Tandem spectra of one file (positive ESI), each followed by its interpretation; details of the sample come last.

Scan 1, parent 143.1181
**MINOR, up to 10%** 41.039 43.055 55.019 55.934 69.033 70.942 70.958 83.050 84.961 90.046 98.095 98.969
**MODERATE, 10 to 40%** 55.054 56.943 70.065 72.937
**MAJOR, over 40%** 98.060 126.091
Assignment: C7H15N2O+; most likely C7H14N2O as [M+H]+. No structure assigned. RT = 7.8 min.
Structure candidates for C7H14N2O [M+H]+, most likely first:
1-(3-aminopropyl)pyrrolidin-2-one, NCCCN1CCCC1=O: 0.57
other: 0.43
Peak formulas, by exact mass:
m/z 41.039 C3H5+
m/z 55.054 C4H7+
m/z 69.033 C4H5O+
m/z 70.065 C4H8N+
m/z 98.060 C5H8NO+
m/z 126.091 C7H12NO+

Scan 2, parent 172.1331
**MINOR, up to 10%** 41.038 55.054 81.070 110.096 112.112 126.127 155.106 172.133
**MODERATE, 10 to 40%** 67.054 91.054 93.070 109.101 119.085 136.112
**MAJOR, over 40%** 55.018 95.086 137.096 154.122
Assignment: Neutral formula C9H17NO2 ([M+H]+); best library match gabapentin, SMILES NCC1(CC(=O)O)CCCCC1. Stereochemistry is not determined. RT = 7.9 min.
Peak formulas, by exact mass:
m/z 41.038 C3H5+
m/z 55.018 C3H3O+
m/z 55.054 C4H7+
m/z 67.054 C5H7+
m/z 81.070 C6H9+
m/z 91.054 C7H7+
m/z 93.070 C7H9+
m/z 95.086 C7H11+
m/z 109.101 C8H13+
m/z 110.096 C7H12N+
m/z 112.112 C7H14N+
m/z 119.085 C9H11+
m/z 126.127 C8H16N+
m/z 136.112 C9H14N+
m/z 137.096 C9H13O+
m/z 154.122 C9H16NO+
m/z 155.106 C9H15O2+
m/z 172.133 C9H18NO2+ (precursor)

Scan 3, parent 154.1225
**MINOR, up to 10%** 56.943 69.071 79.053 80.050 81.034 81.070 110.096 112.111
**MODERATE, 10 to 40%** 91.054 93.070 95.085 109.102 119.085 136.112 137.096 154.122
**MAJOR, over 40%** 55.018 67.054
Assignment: Ion formula C9H16NO+; adduct and structure open. Likely class: Carboxylic acids and derivatives. Possibly an in-source product of scan 2. RT = 8.0 min.
Peak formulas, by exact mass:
m/z 55.018 C3H3O+
m/z 67.054 C5H7+
m/z 79.053 C6H7+
m/z 80.050 C5H6N+
m/z 81.070 C6H9+
m/z 91.054 C7H7+
m/z 93.070 C7H9+
m/z 95.085 C7H11+
m/z 109.102 C8H13+
m/z 110.096 C7H12N+
m/z 119.085 C9H11+
m/z 136.112 C9H14N+
m/z 137.096 C9H13O+
m/z 154.122 C9H16NO+ (precursor)

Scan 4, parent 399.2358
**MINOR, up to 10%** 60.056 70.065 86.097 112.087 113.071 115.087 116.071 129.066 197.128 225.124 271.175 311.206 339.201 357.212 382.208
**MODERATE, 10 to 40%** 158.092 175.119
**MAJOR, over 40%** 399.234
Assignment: [M+H]+ of Pyroglutamylisoleucylarginine (C17H30N6O5); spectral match. CCC(C)C(NC(=O)C1CCC(=O)N1)C(=O)NC(CCCN=C(N)N)C(=O)O Regioisomers cannot be ruled out by MS2. RT = 8.1 min.
Peak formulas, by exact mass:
m/z 70.065 C4H8N+
m/z 86.097 C5H12N+
m/z 112.087 C5H10N3+
m/z 113.071 C5H9N2O+
m/z 115.087 C5H11N2O+
m/z 116.071 C5H10NO2+
m/z 129.066 C5H9N2O2+
m/z 158.092 C6H12N3O2+
m/z 175.119 C6H15N4O2+
m/z 197.128 C10H17N2O2+
m/z 271.175 C12H23N4O3+
m/z 311.206 C15H27N4O3+
m/z 339.201 C16H27N4O4+
m/z 357.212 C16H29N4O5+
m/z 382.208 C17H28N5O5+
m/z 399.234 C17H31N6O5+ (precursor)

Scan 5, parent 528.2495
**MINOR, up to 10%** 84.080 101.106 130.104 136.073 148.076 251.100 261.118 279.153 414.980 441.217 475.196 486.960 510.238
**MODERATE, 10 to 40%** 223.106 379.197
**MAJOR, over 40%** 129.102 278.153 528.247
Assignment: C23H38N5O7S+; most likely C23H37N5O7S as [M+H]+. No structure assigned. Likely class: Polypeptides. RT = 8.1 min.
Structure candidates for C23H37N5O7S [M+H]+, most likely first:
CSCCC(NC(=O)C(CCCCN)NC(=O)C(Cc1ccc(O)cc1)NC(=O)C(N)CO)C(=O)O (in silico): 0.17
other: 0.83
Peak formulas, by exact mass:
m/z 84.080 C5H10N+
m/z 129.102 C6H13N2O+
m/z 379.197 C18H27N4O5+
m/z 510.238 C23H36N5O6S+
m/z 528.247 C23H38N5O7S+ (precursor)

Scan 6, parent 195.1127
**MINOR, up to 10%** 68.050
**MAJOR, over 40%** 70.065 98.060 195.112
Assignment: Ion formula C10H15N2O2+; adduct and structure open. RT = 8.1 min.
Peak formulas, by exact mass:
m/z 70.065 C4H8N+
m/z 98.060 C5H8NO+
m/z 195.112 C10H15N2O2+ (precursor)

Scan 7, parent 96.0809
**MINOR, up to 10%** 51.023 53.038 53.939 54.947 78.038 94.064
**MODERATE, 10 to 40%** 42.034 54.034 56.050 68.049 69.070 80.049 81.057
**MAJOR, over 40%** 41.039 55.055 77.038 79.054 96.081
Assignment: Ion formula C6H10N+; adduct and structure open. RT = 8.2 min.
Peak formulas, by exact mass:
m/z 41.039 C3H5+
m/z 42.034 C2H4N+
m/z 53.038 C4H5+
m/z 54.034 C3H4N+
m/z 55.055 C4H7+
m/z 56.050 C3H6N+
m/z 68.049 C4H6N+
m/z 69.070 C5H9+
m/z 79.054 C6H7+
m/z 80.049 C5H6N+
m/z 96.081 C6H10N+ (precursor)

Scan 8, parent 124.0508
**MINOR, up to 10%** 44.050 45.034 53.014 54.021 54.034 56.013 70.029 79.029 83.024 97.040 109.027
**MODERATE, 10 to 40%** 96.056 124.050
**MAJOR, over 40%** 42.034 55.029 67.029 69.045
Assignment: C5H6N3O+; most likely C5H5N3O as [M+H]+. No structure assigned. RT = 8.3 min.
Peak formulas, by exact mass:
m/z 42.034 C2H4N+
m/z 55.029 C2H3N2+
m/z 67.029 C3H3N2+
m/z 69.045 C3H5N2+
m/z 70.029 C3H4NO+
m/z 96.056 C4H6N3+
m/z 124.050 C5H6N3O+ (precursor)

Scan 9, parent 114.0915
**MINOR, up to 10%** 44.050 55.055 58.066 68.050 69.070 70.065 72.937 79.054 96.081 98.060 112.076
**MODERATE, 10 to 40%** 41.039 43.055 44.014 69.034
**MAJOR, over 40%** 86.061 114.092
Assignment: [M+H]+ of 1-Ethyl-2-pyrrolidinone (C6H11NO); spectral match. CCN1CCCC1=O. RT = 8.5 min.
Peak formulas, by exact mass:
m/z 41.039 C3H5+
m/z 43.055 C3H7+
m/z 44.014 CH2NO+
m/z 55.055 C4H7+
m/z 68.050 C4H6N+
m/z 69.034 C4H5O+
m/z 86.061 C4H8NO+
m/z 114.092 C6H12NO+ (precursor)

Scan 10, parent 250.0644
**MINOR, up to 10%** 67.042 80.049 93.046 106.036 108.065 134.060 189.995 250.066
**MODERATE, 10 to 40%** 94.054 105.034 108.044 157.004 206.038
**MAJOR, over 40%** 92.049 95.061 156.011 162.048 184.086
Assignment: Sulfapyridine, Nc1ccc(S(=O)(=O)Nc2ccccn2)cc1; C11H11N3O2S, [M+H]+. No standard was run. RT = 8.5 min.
Structure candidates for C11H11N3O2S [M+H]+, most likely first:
Sulfapyridine, Nc1ccc(S(=O)(=O)Nc2ccccn2)cc1: 0.90
other: 0.10
Peak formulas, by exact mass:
m/z 80.049 C5H6N+
m/z 92.049 C6H6N+
m/z 95.061 C5H7N2+
m/z 105.034 C7H5O+
m/z 108.044 C6H6NO+
m/z 134.060 C8H8NO+
m/z 156.011 C6H6NO2S+
m/z 162.048 C10H10S+•
m/z 184.086 C11H10N3+
m/z 206.038 C9H8N3OS+
m/z 250.066 C11H12N3O2S+ (precursor)

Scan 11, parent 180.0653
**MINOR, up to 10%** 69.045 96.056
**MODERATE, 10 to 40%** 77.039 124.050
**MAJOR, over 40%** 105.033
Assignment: Ion formula C9H10NO3+; adduct and structure open. RT = 8.6 min.
Peak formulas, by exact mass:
m/z 77.039 C6H5+
m/z 105.033 C7H5O+

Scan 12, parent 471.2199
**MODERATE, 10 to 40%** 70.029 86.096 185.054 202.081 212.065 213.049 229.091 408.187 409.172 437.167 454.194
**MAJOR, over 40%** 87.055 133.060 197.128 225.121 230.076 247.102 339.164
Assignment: Ion formula C19H31N6O8+; adduct and structure open. Likely class: Polypeptides. RT = 8.9 min.
Peak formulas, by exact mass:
m/z 70.029 C3H4NO+
m/z 86.096 C5H12N+
m/z 87.055 C3H7N2O+
m/z 133.060 C4H9N2O3+
m/z 197.128 C10H17N2O2+
m/z 212.065 C6H8N6O3+•
m/z 213.049 C6H7N5O4+•
m/z 229.091 C7H17O8+
m/z 230.076 C8H12N3O5+
m/z 247.102 C8H15N4O5+
m/z 339.164 C15H23N4O5+
m/z 408.187 C18H26N5O6+
m/z 409.172 C18H25N4O7+
m/z 454.194 C19H28N5O8+

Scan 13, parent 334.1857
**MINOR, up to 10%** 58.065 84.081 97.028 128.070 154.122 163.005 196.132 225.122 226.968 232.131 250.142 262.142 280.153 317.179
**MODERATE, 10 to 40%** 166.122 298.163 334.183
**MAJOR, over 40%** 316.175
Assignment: C15H28NO7+; most likely C15H27NO7 as [M+H]+. No structure assigned. RT = 9.0 min.
Peak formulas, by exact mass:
m/z 58.065 C3H8N+
m/z 154.122 C9H16NO+
m/z 166.122 C10H16NO+
m/z 196.132 C11H18NO2+
m/z 250.142 C14H20NO3+
m/z 280.153 C15H22NO4+
m/z 298.163 C15H24NO5+
m/z 316.175 C15H26NO6+
m/z 334.183 C15H28NO7+ (precursor)

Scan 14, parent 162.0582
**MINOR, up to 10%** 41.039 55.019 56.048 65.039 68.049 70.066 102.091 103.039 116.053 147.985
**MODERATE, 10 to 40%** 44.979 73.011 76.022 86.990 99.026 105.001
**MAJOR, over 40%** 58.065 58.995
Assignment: C6H12NO2S+; most likely C6H11NO2S as [M+H]+. No structure assigned. RT = 9.1 min.
Structure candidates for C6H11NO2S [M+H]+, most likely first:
CC1(C)NC(C(=O)O)CS1: 0.29
2-ethyl-1,3-thiazolidine-4-carboxylic acid, CCC1NC(C(=O)O)CS1: 0.24
6-methylthiomorpholine-3-carboxylic acid, CC1CNC(C(=O)O)CS1: 0.04
other: 0.43
Peak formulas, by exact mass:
m/z 41.039 C3H5+
m/z 44.979 CHS+
m/z 58.065 C3H8N+
m/z 58.995 C2H3S+
m/z 65.039 C5H5+
m/z 68.049 C4H6N+
m/z 70.066 C4H8N+
m/z 73.011 C3H5S+
m/z 76.022 C2H6NS+
m/z 86.990 C3H3OS+
m/z 99.026 C5H7S+
m/z 105.001 C3H5O2S+
m/z 116.053 C5H10NS+

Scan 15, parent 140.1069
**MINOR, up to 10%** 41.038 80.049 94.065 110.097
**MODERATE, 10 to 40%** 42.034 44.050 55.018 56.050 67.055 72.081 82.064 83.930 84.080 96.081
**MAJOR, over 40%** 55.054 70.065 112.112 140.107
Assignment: Ion formula C8H14NO+; adduct and structure open. RT = 9.1 min.
Peak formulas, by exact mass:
m/z 41.038 C3H5+
m/z 42.034 C2H4N+
m/z 44.050 C2H6N+
m/z 55.018 C3H3O+
m/z 55.054 C4H7+
m/z 56.050 C3H6N+
m/z 67.055 C5H7+
m/z 70.065 C4H8N+
m/z 72.081 C4H10N+
m/z 80.049 C5H6N+
m/z 82.064 C5H8N+
m/z 84.080 C5H10N+
m/z 94.065 C6H8N+
m/z 96.081 C6H10N+
m/z 112.112 C7H14N+
m/z 140.107 C8H14NO+ (precursor)

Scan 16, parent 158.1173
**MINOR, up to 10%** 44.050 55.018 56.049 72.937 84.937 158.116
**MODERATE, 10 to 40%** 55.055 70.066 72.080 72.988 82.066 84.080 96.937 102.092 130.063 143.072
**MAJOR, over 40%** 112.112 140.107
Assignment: C8H16NO2+; most likely C8H15NO2 as [M+H]+. No structure assigned. RT = 9.1 min.
Peak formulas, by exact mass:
m/z 44.050 C2H6N+
m/z 55.018 C3H3O+
m/z 55.055 C4H7+
m/z 56.049 C3H6N+
m/z 70.066 C4H8N+
m/z 72.080 C4H10N+
m/z 82.066 C5H8N+
m/z 84.080 C5H10N+
m/z 102.092 C5H12NO+
m/z 112.112 C7H14N+
m/z 140.107 C8H14NO+
m/z 158.116 C8H16NO2+ (precursor)

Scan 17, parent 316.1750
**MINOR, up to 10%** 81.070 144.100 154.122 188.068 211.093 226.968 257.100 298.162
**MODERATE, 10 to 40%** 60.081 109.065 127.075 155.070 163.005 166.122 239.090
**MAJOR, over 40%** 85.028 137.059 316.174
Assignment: [M+H]+ of CAR 8:2;O2, C15H25NO6 (rule-based lipid annotation). RT = 9.2 min.
Peak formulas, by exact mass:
m/z 60.081 C3H10N+
m/z 81.070 C6H9+
m/z 85.028 C4H5O2+
m/z 109.065 C7H9O+
m/z 127.075 C7H11O2+
m/z 137.059 C8H9O2+
m/z 154.122 C9H16NO+
m/z 155.070 C8H11O3+
m/z 166.122 C10H16NO+
m/z 239.090 C12H15O5+
m/z 257.100 C12H17O6+
m/z 316.174 C15H26NO6+ (precursor)

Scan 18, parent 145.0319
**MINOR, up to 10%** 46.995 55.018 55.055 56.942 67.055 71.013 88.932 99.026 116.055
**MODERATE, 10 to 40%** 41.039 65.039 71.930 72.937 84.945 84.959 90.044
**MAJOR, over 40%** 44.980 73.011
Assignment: Ion formula C6H9O2S+; adduct and structure open. RT = 9.4 min.
Structure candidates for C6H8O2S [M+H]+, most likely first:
prop-2-enylsulfanyl prop-2-enoate, C=CCSOC(=O)C=C: 0.07
3-prop-2-enylsulfanylprop-2-enoic acid, C=CCSC=CC(=O)O: 0.05
O=C1CCC(C2CS2)O1 (in silico): 0.04
other: 0.84
Peak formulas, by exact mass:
m/z 41.039 C3H5+
m/z 44.980 CHS+
m/z 46.995 CH3S+
m/z 55.018 C3H3O+
m/z 65.039 C5H5+
m/z 67.055 C5H7+
m/z 71.013 C3H3O2+
m/z 73.011 C3H5S+
m/z 99.026 C5H7S+

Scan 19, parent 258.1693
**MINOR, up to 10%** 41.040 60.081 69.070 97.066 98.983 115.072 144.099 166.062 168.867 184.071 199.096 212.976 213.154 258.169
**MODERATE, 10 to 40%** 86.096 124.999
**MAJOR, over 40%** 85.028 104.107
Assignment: acylcarnitine; CAR 6:1; C13H23NO4; [M+H]+. RT = 9.7 min.
Peak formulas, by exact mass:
m/z 60.081 C3H10N+
m/z 69.070 C5H9+
m/z 85.028 C4H5O2+
m/z 86.096 C5H12N+
m/z 104.107 C5H14NO+
m/z 258.169 C13H24NO4+ (precursor)

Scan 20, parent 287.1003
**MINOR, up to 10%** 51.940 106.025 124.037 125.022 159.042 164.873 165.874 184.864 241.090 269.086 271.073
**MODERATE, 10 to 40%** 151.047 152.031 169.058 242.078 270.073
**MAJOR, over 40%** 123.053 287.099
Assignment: Tentative: Phenylacetylglutamine (C13H16N2O4, [M+Na]+), NC(=O)CCC(NC(=O)Cc1ccccc1)C(=O)O, or a close isomer. RT = 9.7 min.
Peak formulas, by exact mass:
m/z 123.053 C4H8N2NaO+
m/z 151.047 C5H8N2NaO2+
m/z 152.031 C5H7NNaO3+
m/z 169.058 C5H10N2NaO3+
m/z 270.073 C13H13NNaO4+
m/z 287.099 C13H16N2NaO4+ (precursor)

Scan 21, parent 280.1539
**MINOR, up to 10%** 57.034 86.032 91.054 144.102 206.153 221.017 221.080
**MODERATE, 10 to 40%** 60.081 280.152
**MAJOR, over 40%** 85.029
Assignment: Putatively Phenylacetyl-carnitine (C15H22NO4, [M]+): C[N+](C)(C)CC(CC(=O)O)OC(=O)Cc1ccccc1. RT = 10.1 min.
Peak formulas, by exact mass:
m/z 60.081 C3H10N+ protonated trimethylamine
m/z 85.029 C4H5O2+ acylcarnitine marker
m/z 91.054 C7H7+ benzyl/tropylium
m/z 144.102 C7H14NO2+
m/z 221.080 C12H13O4+
m/z 280.152 C15H22NO4+ (precursor)

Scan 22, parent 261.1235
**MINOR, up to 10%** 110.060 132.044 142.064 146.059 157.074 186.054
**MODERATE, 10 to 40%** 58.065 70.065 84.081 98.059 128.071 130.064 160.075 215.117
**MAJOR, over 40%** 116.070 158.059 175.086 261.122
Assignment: Ion formula C14H17N2O3+; adduct and structure open. RT = 10.2 min.
Peak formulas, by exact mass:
m/z 58.065 C3H8N+
m/z 70.065 C4H8N+
m/z 84.081 C5H10N+
m/z 98.059 C5H8NO+
m/z 110.060 C6H8NO+
m/z 116.070 C5H10NO2+
m/z 128.071 C6H10NO2+
m/z 130.064 C9H8N+
m/z 132.044 C8H6NO+
m/z 142.064 C10H8N+
m/z 146.059 C9H8NO+
m/z 158.059 C10H8NO+
m/z 160.075 C10H10NO+
m/z 175.086 C10H11N2O+
m/z 186.054 C11H8NO2+
m/z 215.117 C13H15N2O+
m/z 261.122 C14H17N2O3+ (precursor)

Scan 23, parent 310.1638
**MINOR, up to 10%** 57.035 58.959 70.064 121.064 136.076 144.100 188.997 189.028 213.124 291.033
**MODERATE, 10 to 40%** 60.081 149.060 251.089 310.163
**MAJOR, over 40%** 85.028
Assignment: Ion formula C16H24NO5+; adduct and structure open. Likely class: Fatty Acyls. RT = 10.3 min.
Peak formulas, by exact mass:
m/z 60.081 C3H10N+
m/z 85.028 C4H5O2+
m/z 121.064 C8H9O+
m/z 149.060 C9H9O2+
m/z 310.163 C16H24NO5+ (precursor)

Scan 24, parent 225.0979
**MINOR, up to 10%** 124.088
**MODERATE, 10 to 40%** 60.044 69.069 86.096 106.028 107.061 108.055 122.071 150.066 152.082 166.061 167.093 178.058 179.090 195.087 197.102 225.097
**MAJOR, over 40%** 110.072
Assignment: Tentative composition C9H13N4O3+. RT = 10.7 min.
Peak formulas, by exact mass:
m/z 60.044 C2H6NO+
m/z 69.069 C5H9+
m/z 106.028 C6H4NO+
m/z 108.055 C5H6N3+
m/z 110.072 C5H8N3+
m/z 122.071 C6H8N3+
m/z 150.066 C7H8N3O+
m/z 152.082 C7H10N3O+
m/z 166.061 C7H8N3O2+
m/z 167.093 C7H11N4O+
m/z 195.087 C8H11N4O2+
m/z 197.102 C8H13N4O2+
m/z 225.097 C9H13N4O3+ (precursor)

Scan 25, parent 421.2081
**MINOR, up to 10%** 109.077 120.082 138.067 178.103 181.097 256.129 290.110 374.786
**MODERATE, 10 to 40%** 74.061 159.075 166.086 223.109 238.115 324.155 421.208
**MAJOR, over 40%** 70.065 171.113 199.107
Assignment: C20H29N4O6+; most likely C20H28N4O6 as [M+H]+. No structure assigned. RT = 11.3 min.
Structure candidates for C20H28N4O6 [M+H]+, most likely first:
CC(O)C(NC(=O)C1CCCN1)C(=O)NCC(=O)NC(Cc1ccccc1)C(=O)O (in silico): 0.22
other: 0.78
Peak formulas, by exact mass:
m/z 70.065 C4H8N+
m/z 74.061 C3H8NO+
m/z 159.075 C6H11N2O3+
m/z 166.086 C9H12NO2+
m/z 171.113 C8H15N2O2+
m/z 181.097 C9H13N2O2+
m/z 199.107 C9H15N2O3+
m/z 256.129 C11H18N3O4+
m/z 324.155 C15H22N3O5+
m/z 421.208 C20H29N4O6+ (precursor)

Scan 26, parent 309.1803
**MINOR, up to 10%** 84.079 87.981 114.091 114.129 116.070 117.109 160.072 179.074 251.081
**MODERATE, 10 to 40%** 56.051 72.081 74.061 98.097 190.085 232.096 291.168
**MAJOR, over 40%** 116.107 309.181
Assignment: C16H24N2O4, seen as [M+H]+. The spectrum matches Diacetolol, CC(=O)Nc1ccc(OCC(O)CNC(C)C)c(C(C)=O)c1 (MSI level 2). RT = 11.3 min.
Peak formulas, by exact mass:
m/z 72.081 C4H10N+
m/z 74.061 C3H8NO+
m/z 98.097 C6H12N+
m/z 114.091 C6H12NO+
m/z 116.107 C6H14NO+
m/z 190.085 C11H12NO2+
m/z 232.096 C13H14NO3+
m/z 291.168 C16H23N2O3+
m/z 309.181 C16H25N2O4+ (precursor)

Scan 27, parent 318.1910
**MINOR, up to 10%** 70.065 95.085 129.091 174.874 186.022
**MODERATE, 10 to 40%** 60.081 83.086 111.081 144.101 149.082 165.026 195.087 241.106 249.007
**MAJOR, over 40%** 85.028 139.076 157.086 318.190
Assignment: acylcarnitine; CAR 8:1;O2; C15H27NO6; [M+H]+. RT = 11.6 min.
Peak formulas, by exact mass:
m/z 60.081 C3H10N+
m/z 70.065 C4H8N+
m/z 83.086 C6H11+
m/z 85.028 C4H5O2+
m/z 95.085 C7H11+
m/z 111.081 C7H11O+
m/z 129.091 C7H13O2+
m/z 139.076 C8H11O2+
m/z 144.101 C7H14NO2+
m/z 149.082 C9H11NO+•
m/z 157.086 C8H13O3+
m/z 241.106 C12H17O5+
m/z 318.190 C15H28NO6+ (precursor)

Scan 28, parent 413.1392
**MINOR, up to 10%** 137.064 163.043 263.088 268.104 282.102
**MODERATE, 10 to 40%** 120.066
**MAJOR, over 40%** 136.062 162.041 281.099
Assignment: Level 2: N6-Threonylcarbamoyladenosine | C15H20N6O8 | [M+H]+ | c1nc(NC(=O)NC(C(=O)O)C(C)O)c2ncn(C3OC(CO)C(O)C3O)c2n1. RT = 11.8 min.
Peak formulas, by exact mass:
m/z 120.066 C4H10NO3+
m/z 136.062 C5H6N5+ protonated adenine
m/z 162.041 C6H4N5O+
m/z 281.099 C10H13N6O4+

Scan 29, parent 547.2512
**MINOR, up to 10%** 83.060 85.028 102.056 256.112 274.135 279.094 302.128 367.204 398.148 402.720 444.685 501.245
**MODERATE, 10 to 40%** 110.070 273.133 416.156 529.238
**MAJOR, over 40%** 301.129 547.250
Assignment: C25H35N6O8+; most likely C25H34N6O8 as [M+H]+. No structure assigned. RT = 11.9 min.
Structure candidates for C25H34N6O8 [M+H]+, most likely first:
CCC(C)C(NC(=O)C(CC(=O)O)NC(=O)C(Cc1ccc(O)cc1)NC(=O)C(N)Cc1cnc[nH]1)C(=O)O (in silico): 0.11
CC(C)CC(NC(=O)C(CC(=O)O)NC(=O)C(Cc1ccc(O)cc1)NC(=O)C(N)Cc1cnc[nH]1)C(=O)O (in silico): 0.10
other: 0.79
Peak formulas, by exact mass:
m/z 83.060 C4H7N2+
m/z 85.028 C4H5O2+
m/z 102.056 C4H8NO2+
m/z 110.070 C5H8N3+
m/z 256.112 C19H14N+
m/z 301.129 C15H17N4O3+
m/z 398.148 C24H20N3O3+
m/z 416.156 C19H22N5O6+
m/z 501.245 C24H33N6O6+
m/z 529.238 C25H33N6O7+
m/z 547.250 C25H35N6O8+ (precursor)

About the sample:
Species: Homo sapiens
Mass spectrometer: 6545 Q-TOF LC/MS
Dataset: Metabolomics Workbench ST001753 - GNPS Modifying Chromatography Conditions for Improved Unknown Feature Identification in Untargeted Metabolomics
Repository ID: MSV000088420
